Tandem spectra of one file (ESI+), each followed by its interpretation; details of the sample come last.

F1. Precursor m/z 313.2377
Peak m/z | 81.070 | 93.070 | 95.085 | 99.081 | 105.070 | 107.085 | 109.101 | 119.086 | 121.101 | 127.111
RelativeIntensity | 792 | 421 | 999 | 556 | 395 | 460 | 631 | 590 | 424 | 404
annotation | C6H9+ | C7H9+ | C7H11+ | C6H11O+ | C8H9+ | C8H11+ | C8H13+ | C9H11+ (C9H22O4 lost) | C9H13+ (C9H20O4 lost) | C8H15O+ (C10H18O3 lost)
Annotation?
Likely formula C18H32O4 ([M+H]+, ion C18H33O4+). tR 5.2 min.

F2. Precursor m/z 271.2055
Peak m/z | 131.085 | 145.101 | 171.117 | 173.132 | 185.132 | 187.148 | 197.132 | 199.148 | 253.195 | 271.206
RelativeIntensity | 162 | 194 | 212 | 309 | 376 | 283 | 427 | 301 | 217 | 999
annotation | C10H11+ (C9H16O lost) | C11H13+ (C8H14O lost) | C13H15+ (C6H12O lost) | C13H17+ (C6H10O lost) | C14H17+ (C5H10O lost) | C14H19+ (C5H8O lost) | C15H17+ (C4H10O lost) | C15H19+ (C4H8O lost) | C19H25+ (H2O lost) | precursor
Best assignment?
Composition C19H27O+; not identified further. tR 5.3 min.

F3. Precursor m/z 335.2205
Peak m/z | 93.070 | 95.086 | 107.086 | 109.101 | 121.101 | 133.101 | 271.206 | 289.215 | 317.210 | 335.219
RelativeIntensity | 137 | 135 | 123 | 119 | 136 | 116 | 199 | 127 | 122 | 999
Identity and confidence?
No confident match or formula. tR 5.3 min.

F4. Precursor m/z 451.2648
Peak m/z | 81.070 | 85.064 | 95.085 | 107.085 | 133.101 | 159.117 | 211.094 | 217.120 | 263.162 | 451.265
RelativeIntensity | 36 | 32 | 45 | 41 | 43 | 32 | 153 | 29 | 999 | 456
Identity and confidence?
Unknown. tR 5.3 min.

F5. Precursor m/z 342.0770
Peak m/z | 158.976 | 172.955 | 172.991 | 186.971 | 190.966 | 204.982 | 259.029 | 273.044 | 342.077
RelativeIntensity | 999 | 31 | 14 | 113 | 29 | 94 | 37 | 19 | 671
annotation | C7H5Cl2+ (C8H13N3O2 lost) | C7H3Cl2O+ (C8H15N3O lost) | C8H7Cl2+ (C7H11N3O2 lost) | C8H5Cl2O+ (C7H13N3O lost) | C7H5Cl2O2+ (C8H13N3 lost) | C8H7Cl2O2+ (C7H11N3 lost) | C12H13Cl2O2+ (C3H5N3 lost) | C13H15Cl2O2+ (C2H3N3 lost) | precursor
Best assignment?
Propiconazole, C15H17Cl2N3O2, [M+H]+, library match (level 2). SMILES CCCC1COC(Cn2cncn2)(c2ccc(Cl)cc2Cl)O1. tR 5.5 min.

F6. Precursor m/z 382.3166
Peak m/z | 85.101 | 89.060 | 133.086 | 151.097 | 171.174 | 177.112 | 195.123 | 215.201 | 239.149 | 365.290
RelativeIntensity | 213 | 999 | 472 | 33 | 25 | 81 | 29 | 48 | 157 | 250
annotation | C6H13+ | C4H9O2+ | C6H13O3+ | - | - | C8H17O4+ | - | - | C10H23O6+ (C9H21N lost) | C19H41O6+ (NH3 lost)
Annotation?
Likely formula C19H40O6 ([M+NH4]+, ion C19H44NO6+). Likely class: Organooxygen compounds. tR 5.5 min.
Possible structures for C19H40O6 [M+NH4]+ (probability): 3,6,9,12,15-Pentaoxatetracosan-1-ol, CCCCCCCCCOCCOCCOCCOCCOCCO: 30%; CC(C)CCCCCCOCCOCCOCCOCCOCCO: 5%; CCCCCC(C)CCOCCOCCOCCOCCOCCO: 3%; other: 62%

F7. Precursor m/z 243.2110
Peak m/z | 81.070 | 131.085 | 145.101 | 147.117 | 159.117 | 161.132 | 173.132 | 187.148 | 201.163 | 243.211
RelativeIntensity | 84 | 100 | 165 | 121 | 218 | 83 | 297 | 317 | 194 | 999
annotation | C6H9+ (C12H18 lost) | C10H11+ (C8H16 lost) | C11H13+ (C7H14 lost) | C11H15+ (C7H12 lost) | C12H15+ (C6H12 lost) | C12H17+ (C6H10 lost) | C13H17+ (C5H10 lost) | C14H19+ (C4H8 lost) | C15H21+ (C3H6 lost) | precursor
What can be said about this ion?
Composition C18H27+; not identified further. Possibly formed in the source. tR 5.5 min.

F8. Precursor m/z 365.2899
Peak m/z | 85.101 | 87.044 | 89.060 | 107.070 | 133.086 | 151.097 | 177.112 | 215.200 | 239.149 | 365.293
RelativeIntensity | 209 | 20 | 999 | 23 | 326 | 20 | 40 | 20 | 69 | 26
annotation | C6H13+ | - | C4H9O2+ | - | C6H13O3+ | - | C8H17O4+ (C11H24O2 lost) | - | C10H23O6+ (C9H18 lost) | precursor
Best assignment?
Composition C19H41O6+; not identified further. tR 5.5 min.

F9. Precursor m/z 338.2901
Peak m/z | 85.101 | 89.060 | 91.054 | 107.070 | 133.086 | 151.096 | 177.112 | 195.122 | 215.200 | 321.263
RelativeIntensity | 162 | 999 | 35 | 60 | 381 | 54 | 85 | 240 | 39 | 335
annotation | C6H13+ | - | - | C4H11O3+ | - | C6H15O4+ (C11H25NO lost) | - | C8H19O5+ (C9H21N lost) | - | C17H37O5+ (NH3 lost)
Identity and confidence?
Likely formula C17H36O5 ([M+NH4]+, ion C17H40NO5+). tR 5.5 min.
Possible structures for C17H36O5 [M+NH4]+ (probability): 2-[2-[2-(2-nonoxyethoxy)ethoxy]ethoxy]ethanol, CCCCCCCCCOCCOCCOCCOCCO: 34%; 2-[2-[2-[2-(7-methyloctoxy)ethoxy]ethoxy]ethoxy]ethanol, CC(C)CCCCCCOCCOCCOCCOCCO: 6%; other: 60%

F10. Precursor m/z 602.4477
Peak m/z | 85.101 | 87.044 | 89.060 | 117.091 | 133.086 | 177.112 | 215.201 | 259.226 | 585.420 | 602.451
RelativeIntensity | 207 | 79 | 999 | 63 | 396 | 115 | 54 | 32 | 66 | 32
annotation | C6H13+ | C4H7O2+ | C4H9O2+ | C6H13O2+ | C6H13O3+ | C8H17O4+ | C13H27O2+ | C15H31O3+ | C29H61O11+ (NH3 lost) | precursor
Identity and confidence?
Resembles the [M+NH4]+ spectrum of Polidocanol (CCCCCCCCCCCCOCCOCCOCCOCCOCCOCCOCCOCCOCCO, m/z 600.4681); the precursor differs by +O -CH2. 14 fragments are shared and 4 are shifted. So [M+NH4]+ of C29H60O11. The scaffold is a hypothesis. tR 5.5 min.

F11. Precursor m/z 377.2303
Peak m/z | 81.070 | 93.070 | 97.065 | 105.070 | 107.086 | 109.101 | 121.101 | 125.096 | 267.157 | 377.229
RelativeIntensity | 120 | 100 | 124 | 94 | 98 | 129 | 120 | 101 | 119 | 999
annotation | C6H9+ | C7H9+ | C6H9O+ | C8H9+ | C8H11+ | C8H13+ | C9H13+ | C8H13O+ | C13H24NaO4+ (C7H10O lost) | precursor
Best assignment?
Composition C20H34NaO5+; not identified further. This ion alone may not settle the call. tR 5.7 min.

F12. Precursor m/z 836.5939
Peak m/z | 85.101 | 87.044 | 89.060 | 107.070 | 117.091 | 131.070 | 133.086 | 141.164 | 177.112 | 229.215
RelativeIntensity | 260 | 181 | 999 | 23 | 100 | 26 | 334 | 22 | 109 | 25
annotation | C6H13+ | C4H7O2+ | C4H9O2+ | - | C6H13O2+ | - | C6H13O3+ | - | C8H17O4+ | -
What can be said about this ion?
Likely formula C40H82O16 ([M+NH4]+, ion C40H86NO16+). Likely class: Organooxygen compounds. tR 5.8 min.
Possible structures for C40H82O16 [M+NH4]+ (probability): CCCCCCCCCCOCCOCCOCCOCCOCCOCCOCCOCCOCCOCCOCCOCCOCCOCCOCCO: 43%; other: 57%

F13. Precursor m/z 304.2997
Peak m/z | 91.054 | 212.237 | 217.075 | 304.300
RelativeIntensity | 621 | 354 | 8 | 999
annotation | C7H7+ | C14H30N+ (C7H8 lost) | - | precursor
What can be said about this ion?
Composition C21H38N+; not identified further. tR 5.8 min.

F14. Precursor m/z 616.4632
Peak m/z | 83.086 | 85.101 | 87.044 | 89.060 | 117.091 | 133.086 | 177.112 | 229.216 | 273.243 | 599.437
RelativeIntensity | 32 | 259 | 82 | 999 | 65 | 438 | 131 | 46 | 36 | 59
annotation | C6H11+ | C6H13+ | C4H7O2+ | C4H9O2+ | C6H13O2+ | C6H13O3+ | C8H17O4+ | C14H29O2+ | C16H33O3+ | C30H63O11+ (NH3 lost)
What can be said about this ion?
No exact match. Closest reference: Polidocanol, CCCCCCCCCCCCOCCOCCOCCOCCOCCOCCOCCOCCOCCO ([M+NH4]+ 600.4681), shifted by +15.9949 (+O). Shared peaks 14, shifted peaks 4. So [M+NH4]+ of C30H62O11. Reads as an extra oxygen (hydroxylated or oxidized form). The scaffold is a hypothesis. tR 5.9 min.

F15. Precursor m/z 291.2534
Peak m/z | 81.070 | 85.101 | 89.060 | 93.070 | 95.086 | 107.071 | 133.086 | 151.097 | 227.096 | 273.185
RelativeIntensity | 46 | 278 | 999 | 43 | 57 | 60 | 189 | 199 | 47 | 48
annotation | C6H9+ | C6H13+ | - | C7H9+ (C9H26O4 lost) | C7H11+ (C9H24O4 lost) | C4H11O3+ (C12H24O lost) | - | C6H15O4+ (C10H20 lost) | - | -
What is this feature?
Likely formula C16H34O4 ([M+H]+, ion C16H35O4+). tR 5.9 min.
Possible structures for C16H34O4 [M+H]+ (probability): 2-[2-(2-decoxyethoxy)ethoxy]ethanol, CCCCCCCCCCOCCOCCOCCO: 30%; 2-[2-[2-(8-methylnonoxy)ethoxy]ethoxy]ethanol, CC(C)CCCCCCCOCCOCCOCCO: 16%; 2-[2-[2-(7-methylnonoxy)ethoxy]ethoxy]ethanol, CCC(C)CCCCCCOCCOCCOCCO: 6%; 2-[2-[2-(3-methylnonoxy)ethoxy]ethoxy]ethanol, CCCCCCC(C)CCOCCOCCOCCO: 6%; other: 42%

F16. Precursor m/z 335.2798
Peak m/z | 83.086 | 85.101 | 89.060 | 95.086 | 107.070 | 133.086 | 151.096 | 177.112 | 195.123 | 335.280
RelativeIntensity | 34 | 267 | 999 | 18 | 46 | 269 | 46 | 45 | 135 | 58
annotation | C6H11+ | - | - | - | C4H11O3+ | - | C6H15O4+ (C12H24O lost) | - | C8H19O5+ (C10H20 lost) | precursor
Which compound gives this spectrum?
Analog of Tetraethyleneglycol monobutyl ether (CCCCOCCOCCOCCOCCO); mass difference +84.0939, +C6H12. 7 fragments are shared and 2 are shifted. That gives C18H38O5 ([M+H]+). The scaffold is a hypothesis. tR 5.9 min.

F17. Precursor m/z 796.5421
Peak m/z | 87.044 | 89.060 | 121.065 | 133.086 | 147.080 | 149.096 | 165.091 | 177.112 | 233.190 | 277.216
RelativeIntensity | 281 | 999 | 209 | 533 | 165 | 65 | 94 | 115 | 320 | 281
annotation | C4H7O2+ | C4H9O2+ | C8H9O+ | C6H13O3+ | C10H11O+ | C10H13O+ | C10H13O2+ | C8H17O4+ | C16H25O+ | C18H29O2+
Annotation?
Likely formula C40H74O14 ([M+NH4]+, ion C40H78NO14+). Likely class: Benzene and substituted derivatives. tR 6.0 min.
Possible structures for C40H74O14 [M+NH4]+ (probability): Triton X-100.13, CC(C)(C)CC(C)(C)c1ccc(OCCOCCOCCOCCOCCOCCOCCOCCOCCOCCOCCOCCOCCO)cc1: 48%; CCCCCCCCc1ccc(OCCOCCOCCOCCOCCOCCOCCOCCOCCOCCOCCOCCOCCO)cc1: 15%; other: 37%

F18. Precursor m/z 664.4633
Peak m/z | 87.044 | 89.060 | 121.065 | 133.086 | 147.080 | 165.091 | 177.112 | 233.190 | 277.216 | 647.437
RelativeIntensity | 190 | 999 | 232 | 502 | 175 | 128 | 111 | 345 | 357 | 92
annotation | C4H7O2+ | C4H9O2+ | C8H9O+ | C6H13O3+ | C10H11O+ | C10H13O2+ | C8H17O4+ | - | C18H29O2+ | C34H63O11+ (NH3 lost)
Annotation?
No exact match. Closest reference: Nonoxynol-9, CCCCCCCCCc1ccc(OCCOCCOCCOCCOCCOCCOCCOCCOCCO)cc1 ([M+NH4]+ 634.4525), shifted by +30.0106 (+CH2O). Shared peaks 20, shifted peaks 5. So [M+NH4]+ of C34H62O11. The scaffold is a hypothesis. tR 6.0 min.

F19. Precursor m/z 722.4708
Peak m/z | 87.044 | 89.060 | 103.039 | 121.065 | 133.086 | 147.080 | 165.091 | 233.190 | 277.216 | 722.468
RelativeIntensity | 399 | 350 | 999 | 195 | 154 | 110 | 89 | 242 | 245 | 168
annotation | C4H7O2+ | C4H9O2+ | C4H7O3+ | C8H9O+ | C6H13O3+ | C10H11O+ | C10H13O2+ | C16H25O+ | C18H29O2+ | precursor
What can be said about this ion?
Likely formula C36H64O13 ([M+NH4]+, ion C36H68NO13+). tR 6.0 min.
Possible structures for C36H64O13 [M+NH4]+ (probability): CC(C)(C)CC(C)(C)c1ccc(OCCOCCOCCOCCOCCOCCOCCOCCOCCOCCOCC(=O)O)cc1: 49%; CCCCCCCCc1ccc(OCCOCCOCCOCCOCCOCCOCCOCCOCCOCCOCC(=O)O)cc1: 27%; other: 24%

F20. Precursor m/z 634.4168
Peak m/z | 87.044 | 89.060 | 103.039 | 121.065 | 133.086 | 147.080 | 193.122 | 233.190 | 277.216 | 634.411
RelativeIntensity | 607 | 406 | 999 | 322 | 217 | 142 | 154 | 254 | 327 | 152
annotation | C4H7O2+ | C4H9O2+ | C4H7O3+ | C8H9O+ | C6H13O3+ | C10H11O+ | C12H17O2+ | C16H25O+ | C18H29O2+ | precursor
What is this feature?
Likely formula C32H56O11 ([M+NH4]+, ion C32H60NO11+). tR 6.0 min.
Possible structures for C32H56O11 [M+NH4]+ (probability): CC(C)(C)CC(C)(C)c1ccc(OCCOCCOCCOCCOCCOCCOCCOCCOCC(=O)O)cc1 (in silico): 9%; CCCCCCCCc1ccccc1OCCOCCOCCOCCOCCOCCOCCOCCOCC(=O)O: 6%; CCCCCCCCc1ccc(OCCOCCOCCOCCOCCOCCOCCOCCOCC(=O)O)cc1: 3%; other: 82%

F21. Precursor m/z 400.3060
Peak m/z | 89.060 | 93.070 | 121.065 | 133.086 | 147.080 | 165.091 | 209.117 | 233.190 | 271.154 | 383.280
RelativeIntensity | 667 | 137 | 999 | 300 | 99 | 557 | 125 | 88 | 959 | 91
annotation | - | C7H9+ | C8H9O+ | - | C10H11O+ | C10H13O2+ | C12H17O3+ (C10H25NO2 lost) | - | C14H23O5+ (C8H19N lost) | C22H39O5+ (NH3 lost)
Identity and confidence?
Composition C22H42NO5+; not identified further. Likely class: Benzene and substituted derivatives. tR 6.0 min.

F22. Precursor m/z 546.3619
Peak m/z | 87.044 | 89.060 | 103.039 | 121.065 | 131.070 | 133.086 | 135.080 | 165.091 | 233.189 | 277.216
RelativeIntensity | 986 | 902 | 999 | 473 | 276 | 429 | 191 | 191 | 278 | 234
annotation | C4H7O2+ | C4H9O2+ | C4H7O3+ | C8H9O+ | C6H11O3+ | C6H13O3+ | C9H11O+ | C10H13O2+ | C16H25O+ | C18H29O2+
Which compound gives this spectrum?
Likely formula C28H48O9 ([M+NH4]+, ion C28H52NO9+). tR 6.1 min.
Possible structures for C28H48O9 [M+NH4]+ (probability): CC(C)(C)CC(C)(C)c1ccc(OCCOCCOCCOCCOCCOCCOCC(=O)O)cc1 (in silico): 22%; CCCCCCCCc1ccc(OCCOCCOCCOCCOCCOCCOCC(=O)O)cc1: 6%; other: 72%

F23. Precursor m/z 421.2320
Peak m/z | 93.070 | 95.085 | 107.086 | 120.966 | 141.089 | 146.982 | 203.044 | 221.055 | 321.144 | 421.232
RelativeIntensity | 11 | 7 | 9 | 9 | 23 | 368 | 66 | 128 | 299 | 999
annotation | - | - | - | - | C6H14NaO2+ | C2H5NaO4P+ | C6H13NaO4P+ | C6H15NaO5P+ | C12H27NaO6P+ (C6H12O lost) | precursor
Identity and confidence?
Composition C18H39NaO7P+; not identified further. Likely class: Organic phosphoric acids and derivatives. tR 6.1 min.

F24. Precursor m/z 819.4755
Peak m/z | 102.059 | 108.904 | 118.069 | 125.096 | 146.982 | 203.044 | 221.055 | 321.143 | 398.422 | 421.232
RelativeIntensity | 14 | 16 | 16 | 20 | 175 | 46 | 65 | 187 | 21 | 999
annotation | - | - | - | - | - | - | C6H15NaO5P+ | C12H27NaO6P+ | - | C18H39NaO7P+
Which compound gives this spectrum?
Composition C36H78NaO14P2+; not identified further. Likely class: Organic phosphoric acids and derivatives. tR 6.1 min.

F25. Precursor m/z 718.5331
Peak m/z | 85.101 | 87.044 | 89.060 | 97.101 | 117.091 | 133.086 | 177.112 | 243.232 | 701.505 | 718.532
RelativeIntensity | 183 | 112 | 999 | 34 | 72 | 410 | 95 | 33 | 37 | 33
annotation | C6H13+ | C4H7O2+ | C4H9O2+ | - | C6H13O2+ | C6H13O3+ | C8H17O4+ | - | - | precursor
What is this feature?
Likely formula C35H72O13 ([M+NH4]+, ion C35H76NO13+). Likely class: Organooxygen compounds. tR 6.2 min.
Possible structures for C35H72O13 [M+NH4]+ (probability): CCCCCCCCCCCOCCOCCOCCOCCOCCOCCOCCOCCOCCOCCOCCOCCO: 48%; other: 52%

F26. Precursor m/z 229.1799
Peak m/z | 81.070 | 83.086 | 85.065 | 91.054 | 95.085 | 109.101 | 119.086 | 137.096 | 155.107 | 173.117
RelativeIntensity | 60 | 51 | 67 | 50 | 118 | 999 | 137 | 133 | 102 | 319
annotation | C6H9+ (C7H16O3 lost) | C6H11+ (C7H14O3 lost) | C5H9O+ (C8H16O2 lost) | C7H7+ (C6H18O3 lost) | C7H11+ (C6H14O3 lost) | C8H13+ (C5H12O3 lost) | C9H11+ (C4H14O3 lost) | - | C9H15O2+ (C4H10O lost) | C9H17O3+ (C4H8 lost)
Annotation?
Composition C13H25O3+; not identified further. Likely class: Fatty Acyls. tR 6.2 min.

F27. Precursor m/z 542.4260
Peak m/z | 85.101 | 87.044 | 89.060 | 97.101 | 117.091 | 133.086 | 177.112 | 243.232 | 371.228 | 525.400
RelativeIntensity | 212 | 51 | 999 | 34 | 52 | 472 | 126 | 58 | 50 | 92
annotation | C6H13+ | C4H7O2+ | C4H9O2+ | C7H13+ | C6H13O2+ | C6H13O3+ | C8H17O4+ | C15H31O2+ | C16H35O9+ (C11H25N lost) | C27H57O9+ (NH3 lost)
Annotation?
Level 3: related to the [M+NH4]+ ion of Polidocanol, CCCCCCCCCCCCOCCOCCOCCOCCOCCOCCOCCOCCOCCO, with -C3H6O (-58.0419 Da). (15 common, 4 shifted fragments) So [M+NH4]+ of C27H56O9. Treat the relationship as a lead only. tR 6.2 min.

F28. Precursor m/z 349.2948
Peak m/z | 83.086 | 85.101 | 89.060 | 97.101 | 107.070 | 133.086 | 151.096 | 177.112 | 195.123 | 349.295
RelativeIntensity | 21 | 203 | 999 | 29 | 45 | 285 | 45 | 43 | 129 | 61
annotation | - | C6H13+ | - | - | C4H11O3+ | - | C6H15O4+ (C13H26O lost) | - | C8H19O5+ (C11H22 lost) | precursor
Annotation?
Composition C19H41O5+; not identified further. Likely class: Organooxygen compounds. tR 6.3 min.

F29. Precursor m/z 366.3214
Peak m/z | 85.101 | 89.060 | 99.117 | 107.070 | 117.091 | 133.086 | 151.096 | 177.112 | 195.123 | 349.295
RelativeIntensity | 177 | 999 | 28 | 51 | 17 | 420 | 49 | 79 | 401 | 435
annotation | C6H13+ | - | - | C4H11O3+ | - | - | C6H15O4+ | - | C8H19O5+ (C11H25N lost) | C19H41O5+ (NH3 lost)
What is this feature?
Likely formula C19H40O5 ([M+NH4]+, ion C19H44NO5+). tR 6.3 min.
Possible structures for C19H40O5 [M+NH4]+ (probability): 2-[2-[2-(2-undecoxyethoxy)ethoxy]ethoxy]ethanol, CCCCCCCCCCCOCCOCCOCCOCCO: 49%; other: 51%

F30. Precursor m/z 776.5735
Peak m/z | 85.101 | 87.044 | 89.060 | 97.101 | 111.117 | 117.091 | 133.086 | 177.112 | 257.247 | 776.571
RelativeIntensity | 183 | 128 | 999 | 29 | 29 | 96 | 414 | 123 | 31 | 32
annotation | C6H13+ | C4H7O2+ | C4H9O2+ | - | - | C6H13O2+ | C6H13O3+ | C8H17O4+ | - | precursor
Annotation?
Likely formula C38H78O14 ([M+NH4]+, ion C38H82NO14+). Likely class: Organooxygen compounds. tR 6.5 min.
Possible structures for C38H78O14 [M+NH4]+ (probability): CCCCCCCCCCCCOCCOCCOCCOCCOCCOCCOCCOCCOCCOCCOCCOCCOCCO: 30%; other: 70%

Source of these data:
Organism listed for the study: Homo sapiens
MS platform: Q Exactive
Study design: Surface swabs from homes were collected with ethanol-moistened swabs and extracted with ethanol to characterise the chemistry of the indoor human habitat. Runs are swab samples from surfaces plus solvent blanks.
Material: surface swab
Extract: ethanol
Setting: house
Title: Homechem LCMS data
Repository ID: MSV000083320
